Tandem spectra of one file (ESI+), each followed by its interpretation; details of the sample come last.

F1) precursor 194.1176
57.0705:14 <C4H9+>
58.0659:26 <C3H8N+>
67.0548:8 <C5H7+>
70.0657:9 <C4H8N+>
81.0703:14 <C6H9+>
89.0603:15
93.0701:10 <C7H9+>
95.0494:11 <C6H7O+ loss of C5H9NO>
95.0861:20 <C7H11+ loss of C4H5NO2>
107.0858:9 <C8H11+ loss of C3H5NO2>
109.1017:19 <C8H13+ loss of C3H3NO2>
109.9588:15
113.9638:8
135.0441:100 <C8H7O2+ loss of C3H9N>
135.1172:8 <C10H15+ loss of CHNO2>
136.0475:8
137.0957:8 <C9H13O+ loss of C2H3NO>
138.0660:40
141.9703:21
149.0596:10 <C9H9O2+ loss of C2H7N>
170.9738:18
194.1170:98 <C11H16NO2+ (precursor)>
Interpretation: Composition C11H16NO2+; not identified further. (p = 0.92). RT 8.6 min.

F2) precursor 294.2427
55.0548:16 <C4H7+>
57.0706:34 <C4H9+>
67.0549:39 <C5H7+>
69.0704:20 <C5H9+>
71.0862:100 <C5H11+>
79.0548:20 <C6H7+>
81.0704:52 <C6H9+>
90.9771:22
93.0704:30 <C7H9+>
95.0860:47 <C7H11+>
99.0807:76 <C6H11O+>
107.0858:26 <C8H11+>
109.1016:28 <C8H13+>
119.0860:23 <C9H11+>
121.1014:24 <C9H13+>
135.1170:22 <C10H15+>
151.1120:32 <C10H15O+>
161.1326:34 <C12H17+>
163.1119:21 <C11H15O+>
165.0186:50
179.1433:26 <C12H19O+>
277.2147:25
Interpretation: Composition C18H32NO2+; not identified further. (p = 0.99). RT 8.6 min.

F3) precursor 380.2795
55.0547:4 <C4H7+>
57.0705:13 <C4H9+>
74.0970:100 <C4H12N+>
81.0707:5 <C6H9+>
92.1050:4
95.0856:6 <C7H11+>
133.0646:8 <C9H9O+>
218.0580:7
218.0838:17
308.9017:4
Interpretation: Composition C22H38NO4+; not identified further. (p = 0.99). RT 8.6 min.

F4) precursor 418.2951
57.0706:21 <C4H9+>
71.0861:22 <C5H11+>
74.0970:100 <C4H12N+>
80.9483:4
85.1016:12 <C6H13+>
149.0233:20 <C8H5O3+>
219.1946:14
Interpretation: Composition C25H40NO4+; not identified further. (p = 0.98). RT 8.6 min.

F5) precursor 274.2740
57.0706:9 <C4H9+>
67.0548:11 <C5H7+>
69.0705:8 <C5H9+>
70.0656:9
73.0291:6 <C3H5O2+>
74.0970:4
81.0705:6 <C6H9+>
88.0762:15
95.0859:7 <C7H11+>
97.0650:4 <C6H9O+>
102.0920:6
106.0864:15
107.0858:6 <C8H11+>
109.1016:19 <C8H13+>
119.0858:7
121.1007:6 <C9H13+>
135.0803:4
137.0961:3
155.1068:4
173.1172:12
256.2635:8 <C16H34NO+ loss of H2O>
274.2740:100 <C16H36NO2+ (precursor)>
Interpretation: Composition C16H36NO2+; not identified further. (p = 1.00). RT 8.6 min.

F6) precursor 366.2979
57.0706:7 <C4H9+>
74.0970:71 <C4H12N+>
366.2978:100 <C20H41NNaO3+ (precursor)>
Interpretation: Composition C20H41NNaO3+; not identified further. Another ion of the same compound would help confirm this. (p = 0.97). RT 8.7 min.

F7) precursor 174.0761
56.0502:17 <C3H6N+>
57.0342:100 <C3H5O+>
72.0447:9 <C3H6NO+>
86.0605:15 <C4H8NO+ loss of C3H4O3>
87.0442:9 <C4H7O2+ loss of C3H5NO2>
92.9007:7
98.0602:8 <C5H8NO+ loss of C2H4O3>
104.0708:30 <C4H10NO2+ loss of C3H2O2>
105.0547:9 <C4H9O3+ loss of C3H3NO>
118.0653:14
119.0856:10
128.0706:18 <C6H10NO2+ loss of CH2O2>
132.0658:22 <C5H10NO3+ loss of C2H2O>
132.0806:35
133.9270:8
146.0810:44 <C6H12NO3+ loss of CO>
146.0957:10
148.0969:57
151.9378:11
158.0810:22
159.1039:9
174.0762:51 <C7H12NO4+ (precursor)>
Interpretation: Composition C7H12NO4+; not identified further. (p = 0.98). RT 8.7 min.

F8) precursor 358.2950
57.0705:12 <C4H9+>
74.0970:100 <C4H12N+>
75.1001:5
81.0703:6 <C6H9+>
Interpretation: Best ion formula, uncertain: C20H40NO4+. (p = 0.73). RT 8.7 min.

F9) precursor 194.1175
57.0706:43 <C4H9+>
58.0658:11
81.0702:5 <C6H9+>
83.0495:4 <C5H7O+>
89.0601:6
95.0857:6 <C7H11+ loss of C4H5NO2>
109.9588:5
135.0441:30 <C8H7O2+ loss of C3H9N>
138.0664:14
139.1117:100 <C9H15O+ loss of C2HNO>
140.1154:9
141.9701:8
149.0595:5 <C9H9O2+ loss of C2H7N>
170.9731:5
194.1170:35 <C11H16NO2+ (precursor)>
Interpretation: Composition C11H16NO2+; not identified further. (p = 0.99). RT 8.7 min.

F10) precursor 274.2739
57.0706:16 <C4H9+>
67.0548:6 <C5H7+>
69.0705:16 <C5H9+>
70.0656:10
71.0859:6 <C5H11+>
73.0289:8 <C3H5O2+>
81.0703:6 <C6H9+>
88.0761:15
93.0699:5 <C7H9+>
95.0858:4 <C7H11+>
97.0650:5 <C6H9O+>
102.0916:4
106.0864:9
107.0860:6 <C8H11+>
109.1012:10 <C8H13+>
115.0754:6 <C6H11O2+>
147.0441:4
149.1332:4 <C11H17+>
159.1163:4
165.0547:4
256.2626:7
274.2740:100 <C16H36NO2+ (precursor)>
Interpretation: Composition C16H36NO2+; not identified further. (p = 1.00). RT 8.7 min.

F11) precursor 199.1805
55.9350:7
57.0341:8 <C3H5O+>
57.0706:7 <C4H9+>
69.0704:5 <C5H9+>
72.0450:9 <C3H6NO+>
74.0970:100 <C4H12N+>
75.1003:5
81.0703:7 <C6H9+>
83.0860:7 <C6H11+>
88.0761:9 <C4H10NO+>
95.0859:9 <C7H11+>
100.0760:30 <C5H10NO+ loss of C6H13N>
102.0915:6 <C5H12NO+ loss of C6H11N>
106.9920:10
125.0024:15
128.9509:18
131.9742:4
135.9450:8
146.9611:8
158.0026:5
199.1803:24 <C11H23N2O+ (precursor)>
Interpretation: Ion C11H23N2O+, likely [M+H]+ of C11H22N2O; structure open. (p = 0.95). RT 8.7 min.
Structure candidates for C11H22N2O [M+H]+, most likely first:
  3-cyclohexyl-1,1-diethylurea, CCN(CC)C(=O)NC1CCCCC1 (0.45)
  not listed (0.55)

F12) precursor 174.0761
56.0502:18 <C3H6N+>
57.0342:100 <C3H5O+>
72.0447:8 <C3H6NO+>
86.0605:12 <C4H8NO+ loss of C3H4O3>
87.0444:9 <C4H7O2+ loss of C3H5NO2>
104.0709:30 <C4H10NO2+ loss of C3H2O2>
105.0549:11 <C4H9O3+ loss of C3H3NO>
107.0856:6
118.0653:13
119.0856:9
128.0709:23 <C6H10NO2+ loss of CH2O2>
132.0658:22 <C5H10NO3+ loss of C2H2O>
132.0808:31
133.9268:10
145.0882:6
146.0813:46 <C6H12NO3+ loss of CO>
147.0817:6
148.0968:56
151.9375:12
158.0810:22
159.1038:11
174.0764:49 <C7H12NO4+ (precursor)>
Interpretation: Composition C7H12NO4+; not identified further. (p = 0.98). RT 8.8 min.

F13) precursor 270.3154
57.0705:4 <C4H9+>
58.0656:2 <C3H8N+>
69.0702:1 <C5H9+>
71.0862:3 <C5H11+>
73.0285:1
74.0967:1 <C4H12N+>
81.0703:1
90.9768:1
91.0544:1
93.0696:1
95.0859:1
105.0698:1
107.0863:1
123.1169:1
147.1169:1
156.1744:1 <C10H22N+>
158.1904:12 <C10H24N+>
159.1936:2
169.1002:1
219.7786:2
254.2477:1
270.3152:100 <C18H40N+ (precursor)>
Interpretation: Composition C18H40N+; not identified further. (p = 0.99). RT 8.8 min.

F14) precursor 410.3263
57.0705:13 <C4H9+>
74.0970:100 <C4H12N+>
81.0700:6 <C6H9+>
83.0860:5 <C6H11+>
85.0652:11 <C5H9O+>
89.0602:4
95.0859:6 <C7H11+>
Interpretation: Best ion formula, uncertain: C24H44NO4+. (p = 0.79). RT 8.8 min.

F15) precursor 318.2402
54.0657:2
55.0549:1 <C4H7+>
57.0707:3 <C4H9+>
69.0703:2 <C5H9+>
74.0969:3 <C4H12N+>
77.0866:2
81.0702:2 <C6H9+>
95.0858:5 <C7H11+>
107.0859:4 <C8H11+>
109.1015:3 <C8H13+>
113.0735:1
119.0857:3 <C9H11+>
121.1009:1 <C9H13+>
123.0815:2 <C8H11O+>
123.1172:2 <C9H15+>
133.1010:2 <C10H13+>
135.0807:4 <C9H11O+>
165.0909:3 <C10H13O2+>
235.1339:3
258.0782:2
303.3308:3
318.2404:100 <C18H33NNaO2+ (precursor)>
Interpretation: Composition C18H33NNaO2+; not identified further. Another ion of the same compound would help confirm this. (p = 0.97). RT 8.8 min.

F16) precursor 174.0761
56.0500:11 <C3H6N+>
57.0342:100 <C3H5O+>
72.0448:8 <C3H6NO+>
82.0653:6 <C5H8N+ loss of C2H4O4>
86.0606:14 <C4H8NO+ loss of C3H4O3>
87.0442:6 <C4H7O2+ loss of C3H5NO2>
104.0709:35 <C4H10NO2+ loss of C3H2O2>
105.0547:10 <C4H9O3+ loss of C3H3NO>
118.0658:11
119.0857:7
128.0707:22 <C6H10NO2+ loss of CH2O2>
132.0658:20 <C5H10NO3+ loss of C2H2O>
132.0808:31
133.1012:7
133.9267:9
146.0810:42 <C6H12NO3+ loss of CO>
148.0967:51
149.0236:8
151.9377:13
158.0822:17
159.1040:9
174.0763:48 <C7H12NO4+ (precursor)>
Interpretation: Composition C7H12NO4+; not identified further. (p = 0.98). RT 8.9 min.

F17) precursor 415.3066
57.0706:16 <C4H9+>
67.0548:11 <C5H7+>
69.0704:10 <C5H9+>
74.0970:100 <C4H12N+>
81.0703:15 <C6H9+>
85.1017:16 <C6H13+>
93.0701:8 <C7H9+>
95.0860:17 <C7H11+>
109.1015:8 <C8H13+>
113.0961:12 <C7H13O+>
120.0557:73 <C6H6N3+>
121.1012:7 <C9H13+>
133.0649:8 <C9H9O+>
135.1169:9 <C10H15+>
152.1432:7 <C10H18N+>
192.1384:16 <C12H18NO+>
198.1488:9 <C11H20NO2+>
217.8203:14
259.1809:21 <C16H23N2O+>
279.2317:15 <C16H29N3O+•>
398.2796:12
415.3045:7 <C24H39N4O2+ (precursor)>
Interpretation: C24H39N4O2+ fits the precursor and fragments; [M+H]+ of C24H38N4O2. Structure not assigned. RT 8.9 min.

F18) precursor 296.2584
55.0185:21 <C3H3O+>
55.0549:19 <C4H7+>
57.0706:20 <C4H9+>
67.0549:67 <C5H7+>
69.0705:28 <C5H9+>
71.0861:21 <C5H11+>
81.0704:94 <C6H9+>
83.0861:32 <C6H11+>
91.0547:100 <C7H7+>
93.0704:19 <C7H9+>
95.0860:92 <C7H11+>
99.0808:17 <C6H11O+>
107.0858:16 <C8H11+>
109.1014:48 <C8H13+>
111.0807:41 <C7H11O+>
121.1015:20 <C9H13+>
123.1169:28 <C9H15+>
135.1168:17 <C10H15+>
147.1167:17 <C11H15+>
198.1276:18
241.1339:34
279.2316:40
Interpretation: Composition C18H34NO2+; not identified further. (p = 1.00). RT 8.9 min.

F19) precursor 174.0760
56.0501:13 <C3H6N+>
57.0341:100 <C3H5O+>
72.0448:9 <C3H6NO+>
86.0606:13 <C4H8NO+ loss of C3H4O3>
87.0442:6 <C4H7O2+ loss of C3H5NO2>
92.9006:8
104.0709:27 <C4H10NO2+ loss of C3H2O2>
105.0545:9 <C4H9O3+ loss of C3H3NO>
110.0599:8 <C6H8NO+ loss of CH2O2 + H2O>
118.0654:10
119.0855:10
128.0708:23 <C6H10NO2+ loss of CH2O2>
132.0658:17 <C5H10NO3+ loss of C2H2O>
132.0807:29
133.9270:6
145.0886:8
146.0810:40 <C6H12NO3+ loss of CO>
148.0967:52
151.9373:15
158.0813:22
159.1038:10
174.0762:50 <C7H12NO4+ (precursor)>
Interpretation: Composition C7H12NO4+; not identified further. (p = 0.98). RT 9.0 min.

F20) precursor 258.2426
57.0706:42 <C4H9+>
58.0658:9 <C3H8N+>
62.0607:26 <C2H8NO+>
69.0703:7 <C5H9+>
71.0861:20 <C5H11+>
72.0450:28 <C3H6NO+>
85.1015:8 <C6H13+>
90.0550:5 <C3H8NO2+>
211.1078:5
212.2369:13
220.0779:6
229.1187:5
230.2477:100 <C14H32NO+ loss of CO>
231.2509:16
240.2321:43 <C15H30NO+ loss of H2O>
241.2354:8
258.2428:79 <C15H32NO2+ (precursor)>
Interpretation: Ion C15H32NO2+, likely [M+H]+ of C15H31NO2; structure open. (p = 0.91). RT 9.1 min.
Structure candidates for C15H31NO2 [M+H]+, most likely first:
  CCCCCCCCCCCCN(C=O)CCO (in silico) (0.20)
  not listed (0.80)

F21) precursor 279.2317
55.0548:32 <C4H7+>
57.0705:100 <C4H9+>
67.0548:69 <C5H7+>
69.0704:65 <C5H9+>
71.0861:77 <C5H11+>
79.0548:20 <C6H7+>
81.0704:94 <C6H9+>
83.0860:50 <C6H11+>
91.0548:17 <C7H7+>
93.0704:35 <C7H9+>
95.0860:74 <C7H11+>
97.1015:28 <C7H13+>
107.0857:27 <C8H11+>
109.1015:37 <C8H13+>
121.1012:48 <C9H13+>
123.1173:28 <C9H15+>
135.1168:23 <C10H15+>
141.1273:31 <C9H17O+>
167.0857:23
195.0802:20
223.0751:33
279.2317:17 <C18H31O2+ (precursor)>
Interpretation: Composition C18H31O2+; not identified further. (p = 1.00). RT 9.1 min.

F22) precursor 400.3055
55.0547:6 <C4H7+>
57.0705:25 <C4H9+>
67.0546:8 <C5H7+>
69.0705:12 <C5H9+>
71.0859:7 <C5H11+>
74.0970:100 <C4H12N+>
81.0704:13 <C6H9+>
83.0859:16 <C6H11+>
95.0858:15 <C7H11+>
97.0648:5 <C6H9O+>
97.1011:8 <C7H13+>
109.1015:11 <C8H13+>
119.0854:5 <C9H11+>
121.1011:6 <C9H13+>
123.1171:5 <C9H15+>
141.1271:5 <C9H17O+>
149.1317:5
161.1314:5
245.2256:9
263.2360:9
280.2643:4 <C18H34NO+>
298.2728:5
Interpretation: Composition C22H42NO5+; not identified further. (p = 0.99). RT 9.1 min.

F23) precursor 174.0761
56.0501:15 <C3H6N+>
57.0341:100 <C3H5O+>
72.0447:10 <C3H6NO+>
86.0606:13 <C4H8NO+ loss of C3H4O3>
91.0543:6
100.0757:6 <C5H10NO+ loss of C2H2O3>
104.0709:32 <C4H10NO2+ loss of C3H2O2>
105.0547:8 <C4H9O3+ loss of C3H3NO>
110.0599:8 <C6H8NO+ loss of CH2O2 + H2O>
118.0650:9
119.0856:8
128.0706:22 <C6H10NO2+ loss of CH2O2>
132.0655:19 <C5H10NO3+ loss of C2H2O>
132.0808:33
133.1012:7
145.0881:8
146.0812:41 <C6H12NO3+ loss of CO>
148.0968:63
151.9370:11
158.0814:21
159.1040:7
174.0761:54 <C7H12NO4+ (precursor)>
Interpretation: Composition C7H12NO4+; not identified further. (p = 0.98). RT 9.1 min.

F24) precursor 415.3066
57.0705:12 <C4H9+>
69.0706:5 <C5H9+>
74.0970:100 <C4H12N+>
83.0860:6 <C6H11+>
93.0704:4 <C7H9+>
95.0859:6 <C7H11+>
120.0556:17 <C6H6N3+>
135.1167:4 <C10H15+>
139.0755:5 <C8H11O2+>
234.1852:9 <C15H24NO+>
398.2800:5
415.3038:6 <C24H39N4O2+ (precursor)>
Interpretation: Best formula C24H38N4O2 as [M+H]+; not identified further. RT 9.2 min.

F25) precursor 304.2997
58.0658:37 <C3H8N+>
80.0500:4 <C5H6N+>
90.9771:5
91.0546:100 <C7H7+>
92.0578:8
212.2371:40 <C14H30N+ loss of C7H8>
213.2403:7
304.2995:93 <C21H38N+ (precursor)>
Interpretation: Benzododecinium, CCCCCCCCCCCC[N+](C)(C)Cc1ccccc1 or a close isomer (C21H38N, [M]+). (p = 0.96). RT 9.2 min.
Structure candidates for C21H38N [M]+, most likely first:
  Benzododecinium, CCCCCCCCCCCC[N+](C)(C)Cc1ccccc1 (0.96)
  not listed (0.04)

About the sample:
Source given for the study: environmental samples
Instrument: Q Exactive HF
Preparation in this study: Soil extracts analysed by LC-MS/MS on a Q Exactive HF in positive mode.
Sample: setting: forest; method: positive mode LC-MS/MS, Q Exactive HF; material: forest soil
Dataset: Tuebingen Forest Soil Meta-Metabolome
MassIVE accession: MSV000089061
